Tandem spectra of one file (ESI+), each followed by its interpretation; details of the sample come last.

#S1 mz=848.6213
848.625 (999), 813.700 (11), 790.632 (324), 707.601 (504), 421.368 (22, C27H49O3+), 184.072 (56, C5H15NO4P+)
Interpretation: Precursor ion composition C49H87NO8P+; no structure assigned. It comes off at 7.7 min.

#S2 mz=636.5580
636.557 (433, C39H74NO5+ (precursor)), 619.530 (264, C39H71O5+ loss of NH3), 601.520 (999, C39H69O4+ loss of H2O + NH3), 365.305 (116, C23H41O3+), 339.290 (713, C21H39O3+), 337.275 (550), 311.259 (139, C19H35O3+), 263.238 (32), 245.226 (20)
Interpretation: Composition C39H74NO5+; not identified further. Class: Glycerolipids. Estimated probability 1.00. It comes off at 7.7 min.

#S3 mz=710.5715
710.573 (999, C45H76NO5+ (precursor)), 693.551 (210), 675.537 (124, C45H71O4+ loss of H2O + NH3), 665.458 (37), 609.399 (12), 387.290 (10), 385.302 (13), 385.275 (102), 367.319 (11), 365.305 (491, C23H41O3+), 363.287 (28, C23H39O3+), 311.234 (53, C22H31O+), 293.227 (34, C22H29+), 269.221 (10), 227.179 (19), 187.147 (11), 161.131 (10), 159.117 (14)
Interpretation: Composition C45H76NO5+; not identified further. Class: Glycerolipids. Estimated probability 1.00. It comes off at 7.7 min.

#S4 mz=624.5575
624.559 (542, C38H74NO5+ (precursor)), 607.531 (135, C38H71O5+ loss of NH3), 589.521 (999, C38H69O4+ loss of H2O + NH3), 365.306 (28), 353.305 (37), 339.290 (678, C21H39O3+), 337.275 (46), 327.291 (76), 325.275 (542), 311.258 (34), 299.258 (40)
Interpretation: Composition C38H74NO5+; not identified further. Class: Glycerolipids. Estimated probability 1.00. It comes off at 7.8 min.

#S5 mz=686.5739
686.574 (999, C43H76NO5+ (precursor)), 669.548 (305, C43H73O5+ loss of NH3), 651.535 (162, C43H71O4+ loss of H2O + NH3), 391.287 (21), 387.291 (132, C25H39O3+), 365.304 (83, C23H41O3+), 363.293 (22), 361.274 (20), 339.290 (765, C21H39O3+), 313.260 (119), 295.245 (41)
Interpretation: Level 3: DG 18:1_22:5 | C43H72O5 | [M+NH4]+. It comes off at 7.8 min.

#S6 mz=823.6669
823.670 (999, C46H93N2NaO6P+ (precursor)), 780.564 (10), 764.590 (208, C43H84NNaO6P+ loss of C3H9N), 683.611 (6), 682.575 (13), 640.600 (101)
Interpretation: C46H93N2NaO6P+; most likely C46H93N2O6P as [M+Na]+. No structure assigned. Class: Sphingolipids. Estimated probability 0.99. It comes off at 7.9 min.

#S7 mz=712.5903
712.589 (999, C45H78NO5+ (precursor)), 695.614 (17), 695.562 (385, C45H75O5+ loss of NH3), 677.551 (430, C45H73O4+ loss of H2O + NH3), 467.377 (17), 443.358 (19), 439.351 (24), 413.305 (57, C27H41O3+), 391.322 (94), 389.304 (42, C25H41O3+), 385.279 (23), 367.324 (44, C26H41N+•), 365.303 (79, C23H41O3+), 363.296 (22), 339.286 (184, C21H39O3+), 337.271 (15), 321.258 (32, C24H33+), 215.183 (16)
Interpretation: Composition C45H78NO5+; not identified further. Class: Glycerolipids. Estimated probability 0.99. It comes off at 8.0 min.

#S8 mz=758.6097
758.599 (999, C43H85NO7P+ (precursor)), 740.610 (14), 617.588 (70, C41H77O3+), 462.301 (12), 448.357 (31, C24H51NO4P+), 420.325 (117, C22H47NO4P+), 339.289 (194, C21H39O3+), 335.336 (12), 322.346 (8, C22H44N+), 311.260 (35, C22H33N+•), 184.073 (64, C5H15NO4P+)
Interpretation: Composition C43H85NO7P+; not identified further. Class: Glycerophospholipids. Estimated probability 0.99. It comes off at 8.2 min.

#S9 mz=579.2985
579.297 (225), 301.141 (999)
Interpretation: Composition C32H44NaO8+; not identified further. Estimated probability 0.99. It comes off at 8.3 min.

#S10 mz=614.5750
614.571 (258, C37H76NO5+ (precursor)), 597.548 (40), 579.536 (999, C37H71O4+ loss of H2O + NH3), 341.305 (268, C21H41O3+), 313.274 (263, C19H37O3+)
Interpretation: Best ion formula, uncertain: C37H76NO5+. It comes off at 8.4 min.

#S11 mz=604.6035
604.604 (999, C40H78NO2+ (precursor)), 586.593 (93, C40H76NO+ loss of H2O), 574.591 (23, C39H76NO+ loss of CH2O), 340.362 (10), 282.280 (46, C18H36NO+), 264.268 (315, C18H34N+), 254.246 (16, C16H32NO+), 252.269 (29, C17H34N+), 250.252 (18, C17H32N+), 236.236 (122, C16H30N+), 224.235 (10)
Interpretation: Composition C40H78NO2+; not identified further. Class: Sphingolipids. Estimated probability 0.99. It comes off at 8.5 min.

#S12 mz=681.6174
664.580 (147), 664.457 (998), 646.579 (103, C41H76NO4+ loss of H2O + NH3), 608.397 (274), 604.536 (460), 576.506 (542, C37H68O4+•), 575.497 (50), 552.333 (155), 551.333 (40), 496.273 (129), 495.266 (48), 410.334 (337), 409.332 (217, C25H45O4+), 382.305 (999), 381.300 (827, C23H41O4+), 379.313 (48), 342.306 (42), 59.062 (126)
Interpretation: Composition C41H81N2O5+; not identified further. Another ion of the same compound would help confirm this. Estimated probability 0.93. It comes off at 8.5 min.

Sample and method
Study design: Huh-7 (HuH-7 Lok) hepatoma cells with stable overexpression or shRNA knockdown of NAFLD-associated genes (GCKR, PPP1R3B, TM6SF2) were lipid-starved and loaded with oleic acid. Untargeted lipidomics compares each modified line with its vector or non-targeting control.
Method: positive mode QTOF lipidomics
Run type: pooled QC
Project: Metabolomics Workbench ST000678 - GNPS - Functional genomics study on Non Alcoholic fatty liver disease (NAFLD)
